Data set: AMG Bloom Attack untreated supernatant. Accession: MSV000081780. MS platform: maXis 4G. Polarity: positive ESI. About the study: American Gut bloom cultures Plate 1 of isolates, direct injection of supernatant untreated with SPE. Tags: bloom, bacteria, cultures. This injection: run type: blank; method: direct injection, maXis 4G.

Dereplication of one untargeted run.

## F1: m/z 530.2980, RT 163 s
120.0806   66 [C8H10N+] | 127.0866   261 [C6H11N2O+] | 155.0816   241 [C7H11N2O2+] | 229.1556   999 [C11H21N2O3+] | 230.1590   109 | 302.1510   104 | 376.2250   66 | 399.2035   46 [C21H27N4O4+] | 530.2977   153 [C27H40N5O6+ precursor]
Annotation: Ion C27H40N5O6+, likely [M+H]+ of C27H39N5O6; structure open. Likely class: Polypeptides. Estimated probability 0.99.
Possible structures for C27H39N5O6 [M+H]+ (probability): CCC(C)C(NC(=O)C1CCCN1C(=O)C(Cc1ccccc1)NC(=O)C1CCCN1C(=O)CN)C(=O)O: 0.49; CC(C)CC(NC(=O)C1CCCN1C(=O)C(Cc1ccccc1)NC(=O)C1CCCN1C(=O)CN)C(=O)O: 0.21; not listed: 0.30

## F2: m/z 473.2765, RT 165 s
86.0954   85 [C5H12N+] | 116.0705   109 [C5H10NO2+] | 120.0807   67 [C8H10N+] | 217.1338   123 [C13H17N2O+] | 229.0994   58 | 229.1557   999 [C11H21N2O3+] | 230.1575   106 | 245.1284   124 [C14H17N2O2+] | 376.2213   69 [C20H30N3O4+ loss of C5H7NO] | 473.2787   83 [C25H37N4O5+ precursor]
Annotation: Ion C25H37N4O5+, likely [M+H]+ of C25H36N4O5; structure open. Likely class: Polypeptides. Estimated probability 0.96.
Possible structures for C25H36N4O5 [M+H]+ (probability): CCC(C)C(NC(=O)C1CCCN1C(=O)C(Cc1ccccc1)NC(=O)C1CCCN1)C(=O)O (in silico): 0.19; CC(C)CC(NC(=O)C1CCCN1C(=O)C(Cc1ccccc1)NC(=O)C1CCCN1)C(=O)O (in silico): 0.03; not listed: 0.78

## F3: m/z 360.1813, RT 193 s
103.0385   225 [C4H7O3+] | 155.0754   174 | 168.0810   223 [C12H10N+] | 254.1565   100 | 258.1485   244 [C16H20NO2+] | 270.1524   638 | 282.1492   352 [C18H20NO2+ loss of C2H6O3] | 283.1504   95 | 296.1647   134 [C19H22NO2+ loss of CH2O2 + H2O] | 300.1594   683 [C18H22NO3+ loss of C2H4O2] | 301.1614   192 | 314.1708   174 | 324.1601   114 [C20H22NO3+ loss of 2 H2O] | 360.1806   999
Annotation: Ion C20H26NO5+, likely [M+H]+ of C20H25NO5; structure open. Estimated probability 0.94.

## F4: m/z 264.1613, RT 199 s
99.0807   107 [C6H11O+ (piece *C(=O)CCCCC)] | 107.0491   46 | 120.0811   942 [C8H10N+ phenylalanine immonium] | 121.0848   159 | 166.0859   999 [C9H12NO2+ (piece *NC(Cc1ccccc1)C(=O)O)] | 167.0884   100 | 262.1064   47
Annotation: [M+H]+, C15H21NO3, CCCCCC(=O)NC(Cc1ccccc1)C(=O)O, Phe-C6:0 [level 2]

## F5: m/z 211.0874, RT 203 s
115.0540   20 | 140.0502   15 | 167.0615   39 | 168.0682   22 | 169.0759   159 [C11H9N2+ loss of C2H2O] | 170.0795   11 | 185.0730   18 | 192.0702   10 | 193.0765   154 [C13H9N2+ loss of H2O] | 194.0794   15 | 211.0876   999 [C13H11N2O+ precursor]
Annotation: [M+H]+ of 1-acetyl beta carboline (C13H10N2O); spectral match. CC(=O)c1nccc2c1[nH]c1ccccc12. (Alkaloids and derivatives > Harmala alkaloids)

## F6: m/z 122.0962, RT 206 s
79.0201   70 | 79.0561   42 | 105.0697   999 [C8H9+ loss of NH3] | 106.0702   139 | 122.0982   243
Annotation: Ion formula C8H12N+; adduct and structure open. Estimated probability 0.92.

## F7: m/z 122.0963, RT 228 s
79.0544   101 [C6H7+ loss of C2H5N] | 105.0695   999 [C8H9+ loss of NH3] | 106.0732   51 | 122.0979   223
Annotation: Ion formula C8H12N+; adduct and structure open. Likely class: Benzene and substituted derivatives. Estimated probability 1.00.

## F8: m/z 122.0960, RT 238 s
103.0529   111 | 105.0703   999 [C8H9+ loss of NH3] | 106.0735   53 | 122.0995   215
Annotation: Ion formula C8H12N+; adduct and structure open. Likely class: Benzene and substituted derivatives. Estimated probability 1.00.

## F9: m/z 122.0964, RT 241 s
96.9970   47 | 103.0523   47 | 105.0697   999 [C8H9+ loss of NH3] | 106.0830   46 | 122.0990   219
Annotation: Ion formula C8H12N+; adduct and structure open. Likely class: Benzene and substituted derivatives. Estimated probability 1.00.

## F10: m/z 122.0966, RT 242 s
105.0698   999 [C8H9+ loss of NH3] | 106.0746   65 | 122.0957   262 [C8H12N+ precursor]
Annotation: Ion formula C8H12N+; adduct and structure open. Likely class: Benzene and substituted derivatives. Estimated probability 1.00.

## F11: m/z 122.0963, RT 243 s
105.0694   999 [C8H9+ loss of NH3] | 106.0730   147 | 122.0954   176 [C8H12N+ precursor]
Annotation: Ion formula C8H12N+; adduct and structure open. Likely class: Benzene and substituted derivatives. Estimated probability 1.00.

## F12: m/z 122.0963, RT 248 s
105.0697   999 [C8H9+ loss of NH3] | 106.0736   53 | 122.0958   267 [C8H12N+ precursor]
Annotation: Ion formula C8H12N+; adduct and structure open. Likely class: Benzene and substituted derivatives. Estimated probability 1.00.

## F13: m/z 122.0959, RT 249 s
97.0276   69 | 103.0514   65 | 105.0699   999 [C8H9+ loss of NH3] | 106.0751   130 | 122.0957   343 [C8H12N+ precursor]
Annotation: Ion formula C8H12N+; adduct and structure open. Likely class: Benzene and substituted derivatives. Estimated probability 1.00.

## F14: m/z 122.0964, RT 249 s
105.0695   999 [C8H9+ loss of NH3] | 122.0976   224 [C8H12N+ precursor]
Annotation: Ion formula C8H12N+; adduct and structure open. Likely class: Benzene and substituted derivatives. Estimated probability 1.00.

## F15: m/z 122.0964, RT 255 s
103.0550   56 | 105.0696   999 [C8H9+ loss of NH3] | 106.0622   49 | 122.0961   312 [C8H12N+ precursor]
Annotation: Ion formula C8H12N+; adduct and structure open. Likely class: Benzene and substituted derivatives. Estimated probability 1.00.

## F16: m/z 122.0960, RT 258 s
79.0545   50 [C6H7+ loss of C2H5N] | 105.0436   68 | 105.0694   999 [C8H9+ loss of NH3] | 122.0963   254 [C8H12N+ precursor]
Annotation: Ion formula C8H12N+; adduct and structure open. Likely class: Benzene and substituted derivatives. Estimated probability 1.00.

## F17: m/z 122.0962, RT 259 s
79.0528   54 | 105.0474   47 | 105.0692   999 [C8H9+ loss of NH3] | 106.0726   82 | 122.0950   111 [C8H12N+ precursor]
Annotation: Ion formula C8H12N+; adduct and structure open. Likely class: Benzene and substituted derivatives. Estimated probability 1.00.

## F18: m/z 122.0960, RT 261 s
79.0535   45 [C6H7+ loss of C2H5N] | 105.0690   999 [C8H9+ loss of NH3] | 106.0682   43 | 122.0938   202
Annotation: Ion formula C8H12N+; adduct and structure open. Likely class: Benzene and substituted derivatives. Estimated probability 1.00.

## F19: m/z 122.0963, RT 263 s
79.0543   56 [C6H7+ loss of C2H5N] | 105.0695   999 [C8H9+ loss of NH3] | 106.0750   42 | 122.0969   425 [C8H12N+ precursor]
Annotation: Ion formula C8H12N+; adduct and structure open. Likely class: Benzene and substituted derivatives. Estimated probability 1.00.

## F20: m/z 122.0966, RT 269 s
105.0702   999 [C8H9+ loss of NH3] | 122.0970   126 [C8H12N+ precursor]
Annotation: Ion formula C8H12N+; adduct and structure open. Likely class: Benzene and substituted derivatives. Estimated probability 1.00.

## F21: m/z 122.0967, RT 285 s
105.0699   999 [C8H9+ loss of NH3] | 106.0714   83 | 122.0961   237 [C8H12N+ precursor]
Annotation: Ion formula C8H12N+; adduct and structure open. Likely class: Benzene and substituted derivatives. Estimated probability 1.00.

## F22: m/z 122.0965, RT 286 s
105.0696   999 [C8H9+ loss of NH3] | 106.0718   99 | 122.0944   160
Annotation: Ion formula C8H12N+; adduct and structure open. Estimated probability 1.00.

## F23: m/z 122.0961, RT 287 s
79.0515   70 | 105.0693   999 [C8H9+ loss of NH3] | 122.0962   235 [C8H12N+ precursor]
Annotation: Ion formula C8H12N+; adduct and structure open. Likely class: Benzene and substituted derivatives. Estimated probability 1.00.

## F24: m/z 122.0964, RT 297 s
79.0539   103 [C6H7+ loss of C2H5N] | 83.0610   75 | 98.0240   50 | 103.0532   77 | 105.0696   999 [C8H9+ loss of NH3] | 107.0777   40 | 122.0955   287 [C8H12N+ precursor]
Annotation: Ion formula C8H12N+; adduct and structure open. Estimated probability 1.00.

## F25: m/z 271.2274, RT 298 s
81.0692   268 [C6H9+] | 83.0857   302 [C6H11+] | 85.1001   646 [C6H13+] | 97.1003   446 [C7H13+] | 109.0982   217 | 113.0971   693 [C7H13O+] | 121.0967   208 | 123.1171   221 [C9H15+] | 179.1467   387 | 217.1968   204 | 225.2203   842 [C15H29O+ loss of CH2O2] | 226.2298   404 | 236.2102   255 | 271.2269   999 [C16H31O3+ precursor]
Annotation: Ion formula C16H31O3+; adduct and structure open. Estimated probability 0.98.

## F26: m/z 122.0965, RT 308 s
103.0533   69 | 105.0695   999 [C8H9+ loss of NH3] | 122.0948   223
Annotation: Ion formula C8H12N+; adduct and structure open. Likely class: Benzene and substituted derivatives. Estimated probability 1.00.

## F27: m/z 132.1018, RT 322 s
85.0483   63 | 86.0957   999 [C5H12N+ loss of CH2O2] | 98.0207   74 | 113.9640   40 | 132.1014   391 [C6H14NO2+ precursor]
Annotation: Ion C6H14NO2+, likely [M+H]+ of C6H13NO2; structure open. Likely class: Carboxylic acids and derivatives. Estimated probability 0.96.
Possible structures for C6H13NO2 [M+H]+ (probability): Isoleucine, CCC(C)C(N)C(=O)O: 0.30; Leucine, CC(C)CC(N)C(=O)O: 0.04; not listed: 0.66

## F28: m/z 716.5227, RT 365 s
83.0865   43 [C6H11+] | 95.0869   78 | 97.1012   59 [C7H13+] | 110.1087   44 | 111.1155   80 | 237.2233   51 | 308.3062   51 | 575.5051   999 [C37H67O4+] | 576.5063   332 | 577.5079   102 | 716.5207   80 [C39H75NO8P+ precursor]
Annotation: phosphatidylethanolamine; PE 34:2; C39H74NO8P; [M+H]+.

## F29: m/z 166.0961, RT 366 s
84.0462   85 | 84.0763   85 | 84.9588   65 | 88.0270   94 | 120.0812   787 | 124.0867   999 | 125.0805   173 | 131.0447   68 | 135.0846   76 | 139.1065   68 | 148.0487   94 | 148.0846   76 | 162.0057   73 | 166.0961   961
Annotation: No confident match or formula.

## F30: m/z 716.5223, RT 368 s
575.5031   999 [C37H67O4+] | 576.5068   349 | 577.5075   121
Annotation: Fragments are those of a phosphatidylethanolamine. Mass fits PE 34:2, C39H74NO8P, as [M+H]+.

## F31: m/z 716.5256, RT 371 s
79.0539   42 [C6H7+] | 81.0697   72 [C6H9+] | 95.0870   83 | 121.1097   59 | 308.2957   72 [C20H38NO+] | 311.2576   107 [C19H35O3+] | 575.5054   999 [C37H67O4+] | 576.5062   460 | 577.5147   156 | 578.5131   114
Annotation: phosphatidylethanolamine; PE 34:2; C39H74NO8P; [M+H]+.

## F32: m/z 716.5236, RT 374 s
79.0522   42 | 308.2968   82 | 575.5033   999 [C37H67O4+] | 576.5095   426 | 577.5156   134
Annotation: Lipid: PE 34:2 (C39H74NO8P, [M+H]+).

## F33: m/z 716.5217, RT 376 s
308.2955   59 [C20H38NO+] | 575.5051   999 [C37H67O4+] | 576.5048   358 | 577.5215   118 [C37H69O4+]
Annotation: PE 34:2, C39H74NO8P, [M+H]+; phosphatidylethanolamine by its class-specific fragments.
